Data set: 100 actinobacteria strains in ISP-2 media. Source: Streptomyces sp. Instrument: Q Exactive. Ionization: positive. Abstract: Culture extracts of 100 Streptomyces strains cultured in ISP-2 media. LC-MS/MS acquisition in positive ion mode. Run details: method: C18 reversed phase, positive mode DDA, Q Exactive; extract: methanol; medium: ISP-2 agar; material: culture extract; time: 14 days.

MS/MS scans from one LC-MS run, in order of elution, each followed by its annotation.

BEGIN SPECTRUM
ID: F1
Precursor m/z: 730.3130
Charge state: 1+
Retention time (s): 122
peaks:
305.1424; 8
304.1390; 100 "C13H22NO7+"
286.1284; 8 "C13H20NO6+"
268.1181; 3
147.0843; 3
146.0811; 75
128.0705; 10
123.0441; 2
111.0440; 5 "C6H7O2+"
110.0600; 2
END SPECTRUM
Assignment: Precursor ion composition C30H52NO19+; no structure assigned.

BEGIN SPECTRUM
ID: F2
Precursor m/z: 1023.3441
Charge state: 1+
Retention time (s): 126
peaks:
513.1806; 2
512.1761; 17 "C23H30NO12+"
321.0971; 5 "C16H17O7+"
243.0652; 2
178.0580; 4
177.0546; 100 "C10H9O3+"
145.0495; 17 "C6H9O4+"
127.0389; 4 "C6H7O3+"
END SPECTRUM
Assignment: The ion is C46H59N2O24+. Class: Organooxygen compounds. (p = 0.90).
Structure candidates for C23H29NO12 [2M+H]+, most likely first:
  30% Hygromycin A, CC(=O)C1OC(Oc2ccc(C=C(C)C(=O)NC3C(O)C(O)C4OCOC4C3O)cc2O)C(O)C1O
  5% CC(=O)C1OC(Oc2cc(C=C(C)C(=O)NC3C(O)C(O)C4OCOC4C3O)ccc2O)C(O)C1O
  65% none of these

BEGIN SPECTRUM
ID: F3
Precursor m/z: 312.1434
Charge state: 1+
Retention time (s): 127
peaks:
312.1441; 42 "precursor"
294.1334; 24 "C15H20NO5+ (loss of H2O)"
276.1232; 10 "C15H18NO4+ (loss of 2 H2O)"
262.1437; 11
252.1230; 6 "C13H18NO4+ (loss of C2H4O2)"
244.1332; 33
236.1644; 9
234.1124; 6 "C13H16NO3+ (loss of C2H6O3)"
222.1125; 33 "C12H16NO3+ (loss of C3H6O3)"
220.0969; 7 "C12H14NO3+ (loss of C3H8O3)"
216.1383; 10 "C14H18NO+ (loss of CH4O5)"
214.1075; 8 "C10H16NO4+ (loss of C5H6O2)"
206.1176; 8 "C12H16NO2+"
198.0840; 7
197.0808; 100 "C10H13O4+"
196.0968; 12 "C10H14NO3+"
188.1069; 11 "C12H14NO+"
179.0702; 7 "C10H11O3+"
178.0862; 14 "C10H12NO2+"
162.0912; 6 "C10H12NO+"
116.0706; 14 "C5H10NO2+"
113.0232; 7 "C5H5O3+"
END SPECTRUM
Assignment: Ion C15H22NO6+, likely [M+H]+ of C15H21NO6; structure open. (p = 0.84)
